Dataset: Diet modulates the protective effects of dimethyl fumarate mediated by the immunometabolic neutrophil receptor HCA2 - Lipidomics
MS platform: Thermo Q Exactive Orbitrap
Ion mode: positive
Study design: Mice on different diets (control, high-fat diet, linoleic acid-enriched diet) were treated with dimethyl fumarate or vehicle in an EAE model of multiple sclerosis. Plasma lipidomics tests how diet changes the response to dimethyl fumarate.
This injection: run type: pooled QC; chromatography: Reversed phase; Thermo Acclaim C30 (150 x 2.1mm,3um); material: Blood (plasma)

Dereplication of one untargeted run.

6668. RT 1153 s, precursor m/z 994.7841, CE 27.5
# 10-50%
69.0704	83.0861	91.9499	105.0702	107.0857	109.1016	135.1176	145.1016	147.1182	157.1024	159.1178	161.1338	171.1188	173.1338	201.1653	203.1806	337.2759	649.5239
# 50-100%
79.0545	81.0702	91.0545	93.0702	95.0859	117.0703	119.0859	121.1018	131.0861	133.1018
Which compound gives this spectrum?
The ion is C65H104NO6+. Estimated probability 0.97.
Peak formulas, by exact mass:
m/z 69.0704 C5H9+
m/z 79.0545 C6H7+
m/z 81.0702 C6H9+
m/z 83.0861 C6H11+
m/z 91.0545 C7H7+
m/z 93.0702 C7H9+
m/z 95.0859 C7H11+
m/z 105.0702 C8H9+
m/z 107.0857 C8H11+
m/z 109.1016 C8H13+
m/z 117.0703 C9H9+
m/z 119.0859 C9H11+
m/z 121.1018 C9H13+
m/z 131.0861 C10H11+
m/z 133.1018 C10H13+
m/z 135.1176 C10H15+
m/z 145.1016 C11H13+
m/z 147.1182 C11H15+
m/z 157.1024 C12H13+
m/z 159.1178 C12H15+
m/z 161.1338 C12H17+
m/z 173.1338 C13H17+
m/z 201.1653 C15H21+
m/z 203.1806 C15H23+
m/z 337.2759 C21H37O3+

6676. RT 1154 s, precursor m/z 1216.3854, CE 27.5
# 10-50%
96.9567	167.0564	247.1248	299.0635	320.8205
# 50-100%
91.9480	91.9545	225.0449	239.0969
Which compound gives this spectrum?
No confident match or formula.

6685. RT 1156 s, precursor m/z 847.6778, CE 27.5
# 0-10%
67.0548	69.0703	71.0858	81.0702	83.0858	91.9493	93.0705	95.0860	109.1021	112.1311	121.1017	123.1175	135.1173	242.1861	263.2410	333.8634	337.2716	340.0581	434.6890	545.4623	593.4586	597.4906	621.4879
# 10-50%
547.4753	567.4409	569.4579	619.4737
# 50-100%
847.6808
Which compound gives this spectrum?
Ion C53H92NaO6+, likely [M+Na]+ of C53H92O6; structure open. Class: Glycerolipids. Estimated probability 0.95.
Peak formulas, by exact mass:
m/z 67.0548 C5H7+
m/z 69.0703 C5H9+
m/z 71.0858 C5H11+
m/z 81.0702 C6H9+
m/z 83.0858 C6H11+
m/z 93.0705 C7H9+
m/z 95.0860 C7H11+
m/z 109.1021 C8H13+
m/z 121.1017 C9H13+
m/z 123.1175 C9H15+
m/z 135.1173 C10H15+
m/z 337.2716 C19H38NaO3+
m/z 545.4623 C35H61O4+
m/z 619.4737 C39H64NaO4+
m/z 847.6808 C53H92NaO6+ precursor

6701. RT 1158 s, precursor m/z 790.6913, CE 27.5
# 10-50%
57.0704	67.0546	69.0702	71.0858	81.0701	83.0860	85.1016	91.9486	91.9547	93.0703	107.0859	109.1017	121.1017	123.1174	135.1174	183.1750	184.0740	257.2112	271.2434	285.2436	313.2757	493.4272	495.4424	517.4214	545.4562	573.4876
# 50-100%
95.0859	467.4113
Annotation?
Level 3: TG 46:3 | C49H88O6 | [M+NH4]+. Sum composition; the individual chains are not resolved.
Peak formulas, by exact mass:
m/z 57.0704 C4H9+
m/z 67.0546 C5H7+
m/z 69.0702 C5H9+
m/z 71.0858 C5H11+
m/z 81.0701 C6H9+
m/z 83.0860 C6H11+
m/z 85.1016 C6H13+
m/z 93.0703 C7H9+
m/z 95.0859 C7H11+
m/z 107.0859 C8H11+
m/z 109.1017 C8H13+
m/z 121.1017 C9H13+
m/z 123.1174 C9H15+
m/z 135.1174 C10H15+
m/z 183.1750 C12H23O+
m/z 257.2112 C15H29O3+
m/z 271.2434 C20H31+
m/z 285.2436 C17H33O3+
m/z 313.2757 C19H37O3+
m/z 467.4113 C29H55O4+
m/z 493.4272 C31H57O4+
m/z 495.4424 C31H59O4+
m/z 545.4562 C35H61O4+
m/z 573.4876 C37H65O4+

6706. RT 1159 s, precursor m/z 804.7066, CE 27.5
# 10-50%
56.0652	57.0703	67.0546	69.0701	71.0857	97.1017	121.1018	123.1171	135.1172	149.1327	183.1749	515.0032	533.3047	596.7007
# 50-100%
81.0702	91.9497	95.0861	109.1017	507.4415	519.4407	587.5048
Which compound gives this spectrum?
Lipid: TG 47:3 (C50H90O6, [M+NH4]+). Only the total of carbons and double bonds is known.
Peak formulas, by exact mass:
m/z 57.0703 C4H9+
m/z 67.0546 C5H7+
m/z 69.0701 C5H9+
m/z 71.0857 C5H11+
m/z 81.0702 C6H9+
m/z 95.0861 C7H11+
m/z 97.1017 C7H13+
m/z 109.1017 C8H13+
m/z 121.1018 C9H13+
m/z 123.1171 C9H15+
m/z 135.1172 C10H15+
m/z 149.1327 C11H17+
m/z 183.1749 C12H23O+
m/z 507.4415 C32H59O4+
m/z 519.4407 C33H59O4+
m/z 587.5048 C38H67O4+

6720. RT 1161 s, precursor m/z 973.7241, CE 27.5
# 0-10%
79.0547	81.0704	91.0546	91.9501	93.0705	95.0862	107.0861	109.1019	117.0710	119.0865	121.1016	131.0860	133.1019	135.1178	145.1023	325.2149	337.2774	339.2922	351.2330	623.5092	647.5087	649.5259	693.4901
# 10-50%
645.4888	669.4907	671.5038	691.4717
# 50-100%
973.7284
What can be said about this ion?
Ion C63H98NaO6+, likely [M+Na]+ of C63H98O6; structure open. Estimated probability 0.90.
Peak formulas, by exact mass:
m/z 79.0547 C6H7+
m/z 81.0704 C6H9+
m/z 91.0546 C7H7+
m/z 93.0705 C7H9+
m/z 95.0862 C7H11+
m/z 107.0861 C8H11+
m/z 109.1019 C8H13+
m/z 117.0710 C9H9+
m/z 119.0865 C9H11+
m/z 121.1016 C9H13+
m/z 131.0860 C10H11+
m/z 133.1019 C10H13+
m/z 135.1178 C10H15+
m/z 145.1023 C11H13+
m/z 325.2149 C20H30NaO2+
m/z 339.2922 C21H39O3+
m/z 623.5092 C41H67O4+
m/z 647.5087 C43H67O4+
m/z 649.5259 C43H69O4+
m/z 973.7284 C63H98NaO6+ precursor

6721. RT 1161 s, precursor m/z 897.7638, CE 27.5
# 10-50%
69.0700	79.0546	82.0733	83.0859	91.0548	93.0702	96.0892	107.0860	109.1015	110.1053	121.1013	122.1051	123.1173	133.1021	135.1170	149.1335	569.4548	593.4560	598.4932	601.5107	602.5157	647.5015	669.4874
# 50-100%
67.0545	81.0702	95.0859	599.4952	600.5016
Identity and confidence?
The ion is C56H101N2O6+. This ion alone may not settle the call. Estimated probability 0.94.
Peak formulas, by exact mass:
m/z 67.0545 C5H7+
m/z 69.0700 C5H9+
m/z 79.0546 C6H7+
m/z 81.0702 C6H9+
m/z 83.0859 C6H11+
m/z 91.0548 C7H7+
m/z 93.0702 C7H9+
m/z 95.0859 C7H11+
m/z 107.0860 C8H11+
m/z 109.1015 C8H13+
m/z 121.1013 C9H13+
m/z 123.1173 C9H15+
m/z 133.1021 C10H13+
m/z 135.1170 C10H15+
m/z 149.1335 C11H17+
m/z 593.4560 C34H61N2O6+
m/z 599.4952 C38H65NO4+•
m/z 600.5016 C38H66NO4+
m/z 601.5107 C38H67NO4+•
m/z 602.5157 C38H68NO4+
m/z 647.5015 C38H67N2O6+

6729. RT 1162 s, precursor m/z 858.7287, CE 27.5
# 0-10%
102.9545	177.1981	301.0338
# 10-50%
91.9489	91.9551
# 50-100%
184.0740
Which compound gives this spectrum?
Level 3: PC O-42:1 | C50H100NO7P | [M+H]+. Sum composition; the individual chains are not resolved.
Peak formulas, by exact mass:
m/z 184.0740 C5H15NO4P+

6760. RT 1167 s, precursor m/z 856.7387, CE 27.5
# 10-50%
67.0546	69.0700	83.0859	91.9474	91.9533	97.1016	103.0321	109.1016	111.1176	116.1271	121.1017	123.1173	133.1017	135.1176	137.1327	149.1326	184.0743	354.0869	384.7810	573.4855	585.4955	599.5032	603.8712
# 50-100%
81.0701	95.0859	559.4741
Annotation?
[M+NH4]+ of TG 51:5, C54H94O6 (rule-based lipid annotation).
Peak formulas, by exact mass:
m/z 67.0546 C5H7+
m/z 69.0700 C5H9+
m/z 81.0701 C6H9+
m/z 83.0859 C6H11+
m/z 95.0859 C7H11+
m/z 97.1016 C7H13+
m/z 109.1016 C8H13+
m/z 111.1176 C8H15+
m/z 121.1017 C9H13+
m/z 123.1173 C9H15+
m/z 133.1017 C10H13+
m/z 135.1176 C10H15+
m/z 137.1327 C10H17+
m/z 149.1326 C11H17+
m/z 559.4741 C36H63O4+
m/z 599.5032 C39H67O4+

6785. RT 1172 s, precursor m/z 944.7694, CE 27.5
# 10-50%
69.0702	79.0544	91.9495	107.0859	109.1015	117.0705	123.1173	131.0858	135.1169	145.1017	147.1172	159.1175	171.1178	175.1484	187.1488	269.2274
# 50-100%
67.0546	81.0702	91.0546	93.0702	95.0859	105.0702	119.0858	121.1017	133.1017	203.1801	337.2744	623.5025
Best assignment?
[M+NH4]+ of TG 58:10, C61H98O6 (rule-based lipid annotation).
Peak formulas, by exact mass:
m/z 67.0546 C5H7+
m/z 69.0702 C5H9+
m/z 79.0544 C6H7+
m/z 81.0702 C6H9+
m/z 91.0546 C7H7+
m/z 93.0702 C7H9+
m/z 95.0859 C7H11+
m/z 105.0702 C8H9+
m/z 107.0859 C8H11+
m/z 109.1015 C8H13+
m/z 117.0705 C9H9+
m/z 119.0858 C9H11+
m/z 121.1017 C9H13+
m/z 123.1173 C9H15+
m/z 131.0858 C10H11+
m/z 133.1017 C10H13+
m/z 135.1169 C10H15+
m/z 145.1017 C11H13+
m/z 147.1172 C11H15+
m/z 159.1175 C12H15+
m/z 171.1178 C13H15+
m/z 175.1484 C13H19+
m/z 187.1488 C14H19+
m/z 203.1801 C15H23+
m/z 269.2274 C20H29+
m/z 337.2744 C21H37O3+
m/z 623.5025 C41H67O4+

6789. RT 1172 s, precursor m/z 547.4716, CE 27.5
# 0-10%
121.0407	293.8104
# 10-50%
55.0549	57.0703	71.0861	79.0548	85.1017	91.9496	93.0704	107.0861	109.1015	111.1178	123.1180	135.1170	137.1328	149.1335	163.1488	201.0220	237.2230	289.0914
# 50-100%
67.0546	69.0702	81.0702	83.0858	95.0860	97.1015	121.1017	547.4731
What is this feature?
Ion C35H63O4+, likely [M+H-H2O]+ of C35H64O5; structure open. Estimated probability 0.94.
Peak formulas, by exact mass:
m/z 55.0549 C4H7+
m/z 57.0703 C4H9+
m/z 67.0546 C5H7+
m/z 69.0702 C5H9+
m/z 71.0861 C5H11+
m/z 79.0548 C6H7+
m/z 81.0702 C6H9+
m/z 83.0858 C6H11+
m/z 85.1017 C6H13+
m/z 93.0704 C7H9+
m/z 95.0860 C7H11+
m/z 97.1015 C7H13+
m/z 107.0861 C8H11+
m/z 109.1015 C8H13+
m/z 111.1178 C8H15+
m/z 121.1017 C9H13+
m/z 123.1180 C9H15+
m/z 135.1170 C10H15+
m/z 137.1328 C10H17+
m/z 149.1335 C11H17+
m/z 163.1488 C12H19+
m/z 237.2230 C16H29O+
m/z 547.4731 C35H63O4+ precursor

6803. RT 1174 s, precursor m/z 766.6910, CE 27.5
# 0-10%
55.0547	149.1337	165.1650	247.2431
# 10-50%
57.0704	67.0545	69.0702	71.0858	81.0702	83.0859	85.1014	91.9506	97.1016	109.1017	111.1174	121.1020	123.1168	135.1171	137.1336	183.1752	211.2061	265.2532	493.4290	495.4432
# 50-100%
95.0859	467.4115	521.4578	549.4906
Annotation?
Level 3: TG 44:1 | C47H88O6 | [M+NH4]+. Only the total of carbons and double bonds is known.
Peak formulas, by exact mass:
m/z 55.0547 C4H7+
m/z 57.0704 C4H9+
m/z 67.0545 C5H7+
m/z 69.0702 C5H9+
m/z 71.0858 C5H11+
m/z 81.0702 C6H9+
m/z 83.0859 C6H11+
m/z 85.1014 C6H13+
m/z 95.0859 C7H11+
m/z 97.1016 C7H13+
m/z 109.1017 C8H13+
m/z 111.1174 C8H15+
m/z 121.1020 C9H13+
m/z 123.1168 C9H15+
m/z 135.1171 C10H15+
m/z 137.1336 C10H17+
m/z 149.1337 C11H17+
m/z 165.1650 C12H21+
m/z 183.1752 C12H23O+
m/z 211.2061 C14H27O+
m/z 247.2431 C18H31+
m/z 265.2532 C18H33O+
m/z 467.4115 C29H55O4+
m/z 493.4290 C31H57O4+
m/z 495.4432 C31H59O4+
m/z 521.4578 C33H61O4+
m/z 549.4906 C35H65O4+
